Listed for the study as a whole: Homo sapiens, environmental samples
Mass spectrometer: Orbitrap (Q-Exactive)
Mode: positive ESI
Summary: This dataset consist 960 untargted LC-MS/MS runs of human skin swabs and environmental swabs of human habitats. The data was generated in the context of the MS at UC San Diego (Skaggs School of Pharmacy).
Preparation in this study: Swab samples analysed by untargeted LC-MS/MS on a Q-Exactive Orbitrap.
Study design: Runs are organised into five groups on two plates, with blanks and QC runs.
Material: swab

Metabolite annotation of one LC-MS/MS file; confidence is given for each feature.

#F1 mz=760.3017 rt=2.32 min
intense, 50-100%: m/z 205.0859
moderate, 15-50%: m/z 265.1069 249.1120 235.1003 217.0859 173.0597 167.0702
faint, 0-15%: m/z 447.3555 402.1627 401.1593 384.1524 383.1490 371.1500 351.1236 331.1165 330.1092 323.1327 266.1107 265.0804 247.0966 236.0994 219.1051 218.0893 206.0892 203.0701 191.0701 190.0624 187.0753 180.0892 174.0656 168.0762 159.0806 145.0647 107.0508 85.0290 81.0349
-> Ion formula C34H50NO18+; adduct and structure open. Class: Lignan glycosides. Confidence 1.00.
Peaks: 145.0647: C10H9O+; 167.0702: C9H11O3+; 173.0597: C11H9O2+; 187.0753: C12H11O2+; 190.0624: C11H10O3+•; 203.0701: C12H11O3+; 205.0859: C12H13O3+; 217.0859: C13H13O3+; 235.1003: C16H13NO+•; 247.0966: C14H15O4+; 249.1120: C14H17O4+; 265.1069: C14H17O5+; 383.1490: C22H23O6+; 401.1593: C22H25O7+

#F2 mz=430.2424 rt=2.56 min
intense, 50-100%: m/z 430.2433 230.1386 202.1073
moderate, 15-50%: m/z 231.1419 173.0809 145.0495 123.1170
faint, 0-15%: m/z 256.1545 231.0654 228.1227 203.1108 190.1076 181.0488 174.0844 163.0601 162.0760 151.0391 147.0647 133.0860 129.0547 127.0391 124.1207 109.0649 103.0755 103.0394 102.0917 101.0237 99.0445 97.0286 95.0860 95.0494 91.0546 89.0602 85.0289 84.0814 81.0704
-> Likely formula C21H35NO8 ([M+H]+, ion C21H36NO8+). Confidence 0.91.
Peaks: 81.0704: C6H9+; 84.0814: C5H10N+; 85.0289: C4H5O2+; 89.0602: C4H9O2+; 99.0445: C5H7O2+; 101.0237: C4H5O3+; 102.0917: C5H12NO+; 103.0394: C4H7O3+; 123.1170: C9H15+; 127.0391: C6H7O3+; 129.0547: C6H9O3+; 145.0495: C6H9O4+; 151.0391: C8H7O3+; 163.0601: C6H11O5+; 173.0809: C8H13O4+; 190.1076: C8H16NO4+; 202.1073: C9H16NO4+; 230.1386: C11H20NO4+; 256.1545: C13H22NO4+ (loss of C8H14O4); 430.2433: precursor
Possible structures for C21H35NO8 [M+H]+ (probability): 20% CCOC(=O)CCC(=O)OCCN1C(C)(C)CC(OC(=O)CCC(=O)O)CC1(C)C (in silico); 80% something else

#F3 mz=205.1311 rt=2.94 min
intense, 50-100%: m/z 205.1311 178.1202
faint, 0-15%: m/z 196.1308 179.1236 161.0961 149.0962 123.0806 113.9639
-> Ion formula C10H18N2NaO+; adduct and structure open. Confidence 0.94.
Peaks: 178.1202: C9H17NNaO+ (loss of HCN); 205.1311: precursor

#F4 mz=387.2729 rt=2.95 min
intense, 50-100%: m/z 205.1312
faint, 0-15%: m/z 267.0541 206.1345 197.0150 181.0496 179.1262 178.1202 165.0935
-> Ion formula C20H36N4NaO2+; adduct and structure open. Confidence 0.98.
Peaks: 178.1202: C9H17NNaO+; 205.1312: C10H18N2NaO+ (loss of C10H18N2O)

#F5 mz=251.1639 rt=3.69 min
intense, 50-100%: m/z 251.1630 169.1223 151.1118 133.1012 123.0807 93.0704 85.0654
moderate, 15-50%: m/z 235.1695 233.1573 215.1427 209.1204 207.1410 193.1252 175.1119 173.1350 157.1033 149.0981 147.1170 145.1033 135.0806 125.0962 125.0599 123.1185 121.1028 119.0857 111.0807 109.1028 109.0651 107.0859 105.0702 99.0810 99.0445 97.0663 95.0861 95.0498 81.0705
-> Not annotated.

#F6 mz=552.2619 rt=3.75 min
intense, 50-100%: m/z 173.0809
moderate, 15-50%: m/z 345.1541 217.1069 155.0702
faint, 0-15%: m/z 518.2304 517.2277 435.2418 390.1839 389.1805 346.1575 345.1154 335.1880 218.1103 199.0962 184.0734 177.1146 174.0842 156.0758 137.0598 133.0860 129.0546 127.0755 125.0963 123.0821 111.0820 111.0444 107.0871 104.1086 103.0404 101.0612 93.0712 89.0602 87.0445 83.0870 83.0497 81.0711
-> Likely formula C24H38O13 ([M+NH4]+, ion C24H42NO13+). Class: Carboxylic acids and derivatives. Confidence 0.96.
Peaks: 89.0602: C4H9O2+; 111.0444: C6H7O2+; 133.0860: C6H13O3+; 155.0702: C8H11O3+; 173.0809: C8H13O4+; 217.1069: C10H17O5+; 345.1541: C16H25O8+; 389.1805: C18H29O9+ (loss of C6H13NO4); 517.2277: C24H37O12+ (loss of H2O + NH3)
Possible structures for C24H38O13 [M+NH4]+ (probability): 8% O=C(O)CCCCC(=O)OCCOC(=O)CCCCC(=O)OCCOC(=O)CCCCC(=O)OCCO (in silico); 3% O=C(O)CCCCC(=O)OCCOCCOC(=O)CCCCC(=O)OCCOC(=O)CCCCC(=O)O (in silico); 89% something else

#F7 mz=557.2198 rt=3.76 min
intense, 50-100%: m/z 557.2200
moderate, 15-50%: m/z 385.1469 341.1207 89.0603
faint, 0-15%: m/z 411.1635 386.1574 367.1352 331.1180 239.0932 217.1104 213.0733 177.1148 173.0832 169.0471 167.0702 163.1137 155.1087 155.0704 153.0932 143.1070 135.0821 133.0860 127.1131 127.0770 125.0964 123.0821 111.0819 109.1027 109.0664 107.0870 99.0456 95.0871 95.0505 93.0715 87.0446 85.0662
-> Likely formula C24H38O13 ([M+Na]+, ion C24H38NaO13+). Class: Carboxylic acids and derivatives. Confidence 0.93.
Peaks: 87.0446: C4H7O2+; 89.0603: C4H9O2+; 133.0860: C6H13O3+; 143.1070: C8H15O2+; 155.0704: C8H11O3+; 167.0702: C9H11O3+; 169.0471: C6H10NaO4+; 213.0733: C8H14NaO5+; 341.1207: C14H22NaO8+; 385.1469: C16H26NaO9+ (loss of C8H12O4); 386.1574: C18H26O9+•; 411.1635: C18H28NaO9+ (loss of C6H10O4); 557.2200: precursor
Possible structures for C24H38O13 [M+Na]+ (probability): 14% O=C(O)CCCCC(=O)OCCOC(=O)CCCCC(=O)OCCOC(=O)CCCCC(=O)OCCO (in silico); 86% something else

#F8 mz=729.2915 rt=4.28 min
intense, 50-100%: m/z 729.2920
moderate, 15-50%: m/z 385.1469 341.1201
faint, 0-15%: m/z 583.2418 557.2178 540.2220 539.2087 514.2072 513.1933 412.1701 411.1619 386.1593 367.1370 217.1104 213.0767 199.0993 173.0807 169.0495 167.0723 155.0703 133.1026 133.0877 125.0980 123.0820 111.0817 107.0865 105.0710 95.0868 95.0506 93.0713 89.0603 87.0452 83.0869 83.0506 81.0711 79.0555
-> Likely formula C32H50O17 ([M+Na]+, ion C32H50NaO17+). Class: Carboxylic acids and derivatives. Confidence 0.91.
Peaks: 87.0452: C4H7O2+; 89.0603: C4H9O2+; 105.0710: C8H9+; 107.0865: C8H11+; 155.0703: C8H11O3+; 169.0495: C8H9O4+; 173.0807: C8H13O4+; 213.0767: C10H13O5+; 341.1201: C14H22NaO8+; 367.1370: C16H24NaO8+; 385.1469: C16H26NaO9+; 386.1593: C18H26O9+•; 411.1619: C18H28NaO9+; 412.1701: C18H29NaO9+•; 513.1933: C22H34NaO12+; 514.2072: C24H34O12+•; 540.2220: C26H36O12+•; 583.2418: C28H39O13+ (loss of C4H11NaO4); 729.2920: precursor

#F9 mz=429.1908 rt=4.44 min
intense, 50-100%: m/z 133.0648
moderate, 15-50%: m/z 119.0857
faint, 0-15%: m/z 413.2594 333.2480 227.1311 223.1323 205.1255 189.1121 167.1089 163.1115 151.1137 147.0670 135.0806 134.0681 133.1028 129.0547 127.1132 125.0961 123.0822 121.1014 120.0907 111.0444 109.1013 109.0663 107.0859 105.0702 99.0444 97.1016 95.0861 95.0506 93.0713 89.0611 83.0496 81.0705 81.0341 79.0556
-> Ion formula C24H29O7+; adduct and structure open. Confidence 0.93.
Peaks: 81.0705: C6H9+; 95.0861: C7H11+; 97.1016: C7H13+; 99.0444: C5H7O2+; 105.0702: C8H9+; 107.0859: C8H11+; 109.1013: C8H13+; 111.0444: C6H7O2+; 119.0857: C9H11+; 133.0648: C9H9O+; 163.1115: C11H15O+; 189.1121: C9H17O4+

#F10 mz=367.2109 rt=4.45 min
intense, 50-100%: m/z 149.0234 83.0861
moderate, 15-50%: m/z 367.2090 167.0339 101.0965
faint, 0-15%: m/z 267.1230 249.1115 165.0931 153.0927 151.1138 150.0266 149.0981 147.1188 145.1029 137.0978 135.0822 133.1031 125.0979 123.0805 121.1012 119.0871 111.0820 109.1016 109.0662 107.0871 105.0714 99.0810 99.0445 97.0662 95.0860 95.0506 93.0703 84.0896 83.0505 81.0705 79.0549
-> Likely formula C20H30O6 ([M+H]+, ion C20H31O6+). Confidence 0.93.
Peaks: 79.0549: C6H7+; 81.0705: C6H9+; 83.0861: C6H11+; 93.0703: C7H9+; 95.0860: C7H11+; 99.0445: C5H7O2+; 99.0810: C6H11O+; 101.0965: C6H13O+; 109.1016: C8H13+; 121.1012: C9H13+; 149.0234: C8H5O3+; 167.0339: C8H7O4+; 267.1230: C14H19O5+ (loss of C6H12O); 367.2090: precursor
Possible structures for C20H30O6 [M+H]+ (probability): 14% bis(6-hydroxyhexyl) benzene-1,3-dicarboxylate, O=C(OCCCCCCO)c1cccc(C(=O)OCCCCCCO)c1; 7% bis(6-hydroxyhexyl) benzene-1,4-dicarboxylate, O=C(OCCCCCCO)c1ccc(C(=O)OCCCCCCO)cc1; 79% something else

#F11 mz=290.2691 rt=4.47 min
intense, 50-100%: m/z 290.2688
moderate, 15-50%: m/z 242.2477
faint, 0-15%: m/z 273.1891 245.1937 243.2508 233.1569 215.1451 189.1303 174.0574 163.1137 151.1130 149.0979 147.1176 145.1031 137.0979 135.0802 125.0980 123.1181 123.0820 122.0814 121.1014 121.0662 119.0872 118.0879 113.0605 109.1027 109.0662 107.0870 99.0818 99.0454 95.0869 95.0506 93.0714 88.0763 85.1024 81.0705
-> Ion formula C16H36NO3+; adduct and structure open. Confidence 0.97.
Peaks: 81.0705: C6H9+; 88.0763: C4H10NO+; 113.0605: C6H9O2+ (loss of C10H27NO); 121.1014: C9H13+ (loss of C7H23NO3); 122.0814: C4H12NO3+ (loss of C12H24); 151.1130: C10H15O+ (loss of C6H21NO2); 242.2477: C15H32NO+ (loss of CH4O2); 290.2688: precursor

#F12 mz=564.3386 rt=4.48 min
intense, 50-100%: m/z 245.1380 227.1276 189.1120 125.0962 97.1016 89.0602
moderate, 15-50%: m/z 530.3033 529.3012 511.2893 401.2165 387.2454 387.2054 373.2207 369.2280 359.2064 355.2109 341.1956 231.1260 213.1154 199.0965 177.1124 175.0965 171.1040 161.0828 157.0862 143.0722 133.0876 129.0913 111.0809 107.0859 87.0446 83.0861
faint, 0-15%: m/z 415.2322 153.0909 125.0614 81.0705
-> Ion formula C27H50NO11+; adduct and structure open. Confidence 1.00.
Peaks: 81.0705: C6H9+; 83.0861: C6H11+; 87.0446: C4H7O2+; 89.0602: C4H9O2+; 97.1016: C7H13+; 107.0859: C8H11+; 111.0809: C7H11O+; 129.0913: C7H13O2+; 153.0909: C9H13O2+; 157.0862: C8H13O3+; 161.0828: C10H11NO+•; 171.1040: C12H13N+•; 175.0965: C8H15O4+; 177.1124: C8H17O4+; 189.1120: C9H17O4+; 199.0965: C10H15O4+; 213.1154: C14H15NO+•; 227.1276: C12H19O4+; 231.1260: C14H17NO2+•; 245.1380: C12H21O5+; 341.1956: C18H29O6+; 355.2109: C19H31O6+; 359.2064: C18H31O7+; 369.2280: C20H33O6+ (loss of C7H17NO5); 401.2165: C20H33O8+ (loss of C7H17NO3); 415.2322: C21H35O8+ (loss of C6H15NO3); 511.2893: C27H43O9+ (loss of 2 H2O + NH3); 529.3012: C27H45O10+ (loss of H2O + NH3)

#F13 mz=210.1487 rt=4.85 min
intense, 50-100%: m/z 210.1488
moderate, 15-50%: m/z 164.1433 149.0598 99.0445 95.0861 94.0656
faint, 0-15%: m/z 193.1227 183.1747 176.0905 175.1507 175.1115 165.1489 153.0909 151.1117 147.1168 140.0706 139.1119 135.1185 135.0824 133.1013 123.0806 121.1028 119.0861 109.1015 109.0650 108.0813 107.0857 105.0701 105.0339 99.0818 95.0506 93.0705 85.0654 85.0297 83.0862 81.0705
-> Ion formula C12H20NO2+; adduct and structure open. Confidence 1.00.
Peaks: 81.0705: C6H9+ (loss of C6H11NO2); 83.0862: C6H11+ (loss of C6H9NO2); 85.0654: C5H9O+ (loss of C7H11NO); 93.0705: C7H9+ (loss of C5H11NO2); 94.0656: C6H8N+ (loss of C6H12O2); 95.0861: C7H11+ (loss of C5H9NO2); 99.0445: C5H7O2+ (loss of C7H13N); 105.0339: C7H5O+ (loss of C5H15NO); 105.0701: C8H9+ (loss of C4H11NO2); 107.0857: C8H11+ (loss of C4H9NO2); 108.0813: C7H10N+ (loss of C5H10O2); 109.0650: C7H9O+ (loss of C5H11NO); 109.1015: C8H13+ (loss of C4H7NO2); 119.0861: C9H11+ (loss of C3H9NO2); 133.1013: C10H13+ (loss of C2H7NO2); 139.1119: C9H15O+ (loss of C3H5NO); 140.0706: C7H10NO2+ (loss of C5H10); 147.1168: C11H15+ (loss of CH5NO2); 151.1117: C10H15O+ (loss of C2H5NO); 153.0909: C9H13O2+ (loss of C3H7N); 164.1433: C11H18N+ (loss of CH2O2); 175.1115: C12H15O+ (loss of H2O + NH3); 193.1227: C12H17O2+ (loss of NH3); 210.1488: precursor

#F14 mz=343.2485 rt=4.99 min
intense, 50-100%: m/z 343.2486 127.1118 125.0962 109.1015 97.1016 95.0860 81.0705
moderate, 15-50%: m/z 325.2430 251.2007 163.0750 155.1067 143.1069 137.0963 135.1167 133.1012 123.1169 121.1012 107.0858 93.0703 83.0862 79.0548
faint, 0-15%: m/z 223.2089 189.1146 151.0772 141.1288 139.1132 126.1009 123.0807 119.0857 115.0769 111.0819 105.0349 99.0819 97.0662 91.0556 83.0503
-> Ion formula C19H35O5+; adduct and structure open. Confidence 0.98.
Peaks: 79.0548: C6H7+; 81.0705: C6H9+; 83.0862: C6H11+; 93.0703: C7H9+; 95.0860: C7H11+; 97.1016: C7H13+; 107.0858: C8H11+; 109.1015: C8H13+; 119.0857: C9H11+; 121.1012: C9H13+; 123.1169: C9H15+; 127.1118: C8H15O+; 133.1012: C10H13+; 135.1167: C10H15+; 137.0963: C9H13O+; 143.1069: C8H15O2+; 155.1067: C9H15O2+ (loss of C10H20O3); 163.0750: C10H11O2+ (loss of C9H24O3); 251.2007: C16H27O2+ (loss of C3H8O3); 343.2486: precursor

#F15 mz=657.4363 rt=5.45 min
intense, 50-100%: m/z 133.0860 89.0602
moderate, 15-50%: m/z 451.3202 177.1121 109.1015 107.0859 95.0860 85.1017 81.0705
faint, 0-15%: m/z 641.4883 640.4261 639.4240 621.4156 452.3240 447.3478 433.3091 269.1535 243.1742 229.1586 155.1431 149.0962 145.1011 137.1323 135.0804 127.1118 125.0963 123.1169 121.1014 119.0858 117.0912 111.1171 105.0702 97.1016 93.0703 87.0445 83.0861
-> Formula C39H60O8 ([M+H]+), rings plus double bonds: 10. No structure assigned.
Peaks: 81.0705: C6H9+; 83.0861: C6H11+; 85.1017: C6H13+; 87.0445: C4H7O2+; 93.0703: C7H9+; 95.0860: C7H11+; 97.1016: C7H13+; 105.0702: C8H9+; 107.0859: C8H11+; 109.1015: C8H13+; 111.1171: C8H15+; 117.0912: C6H13O2+; 119.0858: C9H11+; 121.1014: C9H13+; 123.1169: C9H15+; 127.1118: C8H15O+; 137.1323: C10H17+; 145.1011: C11H13+; 149.0962: C10H13O+; 155.1431: C10H19O+; 229.1586: C16H21O+; 243.1742: C17H23O+; 269.1535: C18H21O2+; 447.3478: C28H47O4+; 451.3202: C30H43O3+; 621.4156: C39H57O6+ (loss of 2 H2O)

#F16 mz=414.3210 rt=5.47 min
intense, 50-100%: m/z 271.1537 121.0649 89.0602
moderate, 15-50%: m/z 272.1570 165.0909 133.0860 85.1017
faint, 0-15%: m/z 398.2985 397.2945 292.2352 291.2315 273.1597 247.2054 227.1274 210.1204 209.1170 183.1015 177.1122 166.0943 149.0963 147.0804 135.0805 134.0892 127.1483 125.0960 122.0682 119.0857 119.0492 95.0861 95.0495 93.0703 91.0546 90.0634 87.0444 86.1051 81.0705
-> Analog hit: MG 18:3 | [M+NH4]+ | delta +44.0262 | +C2H4O. (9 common, 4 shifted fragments) Likely C23H40O5, observed as [M+NH4]+. The scaffold is a hypothesis.
Peaks: 85.1017: C6H13+; 93.0703: C7H9+; 95.0495: C6H7O+; 121.0649: C8H9O+; 147.0804: C10H11O+; 165.0909: C10H13O2+; 183.1015: C10H15O3+; 209.1170: C12H17O3+; 227.1274: C12H19O4+ (loss of C11H25NO); 271.1537: C14H23O5+ (loss of C9H21N)

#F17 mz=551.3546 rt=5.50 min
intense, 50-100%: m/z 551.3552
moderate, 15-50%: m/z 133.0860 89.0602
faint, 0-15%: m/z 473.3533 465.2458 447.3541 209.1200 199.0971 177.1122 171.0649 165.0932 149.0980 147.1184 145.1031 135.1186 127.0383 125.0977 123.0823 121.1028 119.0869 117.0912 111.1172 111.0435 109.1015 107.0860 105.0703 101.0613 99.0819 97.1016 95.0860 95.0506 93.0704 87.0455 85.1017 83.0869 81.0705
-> Likely formula C29H52O8 ([M+Na]+, ion C29H52NaO8+). Confidence 0.94.
Peaks: 81.0705: C6H9+; 85.1017: C6H13+; 93.0704: C7H9+; 95.0860: C7H11+; 97.1016: C7H13+; 105.0703: C8H9+; 107.0860: C8H11+; 109.1015: C8H13+; 111.0435: C6H7O2+; 111.1172: C8H15+; 117.0912: C6H13O2+; 171.0649: C8H11O4+; 465.2458: C23H38NaO8+ (loss of C6H14); 551.3552: precursor
Possible structures for C29H52O8 [M+Na]+ (probability): 36% CCCCCCC(C)(C)c1ccc(OCCOCCOCCOCCOCCOCCOCCO)cc1; 5% CCCCCCCCCc1ccc(OCCOCCOCCOCCOCCOCCOCCO)cc1; 59% something else

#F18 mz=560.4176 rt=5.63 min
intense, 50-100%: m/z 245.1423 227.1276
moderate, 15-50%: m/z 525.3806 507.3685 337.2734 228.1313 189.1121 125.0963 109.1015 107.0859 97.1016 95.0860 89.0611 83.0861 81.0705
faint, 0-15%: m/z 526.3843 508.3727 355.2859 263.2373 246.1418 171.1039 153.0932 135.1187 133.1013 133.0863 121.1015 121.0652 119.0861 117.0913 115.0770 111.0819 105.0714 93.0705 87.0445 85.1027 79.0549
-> Ion formula C30H58NO8+; adduct and structure open. Confidence 0.99.
Peaks: 79.0549: C6H7+; 81.0705: C6H9+; 83.0861: C6H11+; 87.0445: C4H7O2+; 93.0705: C7H9+; 95.0860: C7H11+; 97.1016: C7H13+; 107.0859: C8H11+; 109.1015: C8H13+; 117.0913: C6H13O2+; 119.0861: C9H11+; 121.0652: C8H9O+; 121.1015: C9H13+; 133.1013: C10H13+; 189.1121: C9H17O4+; 227.1276: C12H19O4+; 245.1423: C15H19NO2+•; 263.2373: C18H31O+; 337.2734: C21H37O3+; 355.2859: C21H39O4+; 507.3685: C30H51O6+ (loss of 2 H2O + NH3); 525.3806: C30H53O7+ (loss of H2O + NH3)

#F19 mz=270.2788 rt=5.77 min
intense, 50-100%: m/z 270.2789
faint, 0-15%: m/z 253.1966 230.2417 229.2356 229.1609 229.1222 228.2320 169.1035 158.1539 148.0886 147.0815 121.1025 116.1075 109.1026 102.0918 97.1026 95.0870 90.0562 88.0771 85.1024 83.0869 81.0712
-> Likely formula C17H35NO ([M+H]+, ion C17H36NO+). Confidence 0.92.
Peaks: 102.0918: C5H12NO+ (loss of C12H24); 116.1075: C6H14NO+ (loss of C11H22); 158.1539: C9H20NO+ (loss of C8H16); 228.2320: C14H30NO+ (loss of C3H6); 270.2789: precursor
Possible structures for C17H35NO [M+H]+ (probability): 11% N-octylnonanamide, CCCCCCCCNC(=O)CCCCCCCC; 89% something else
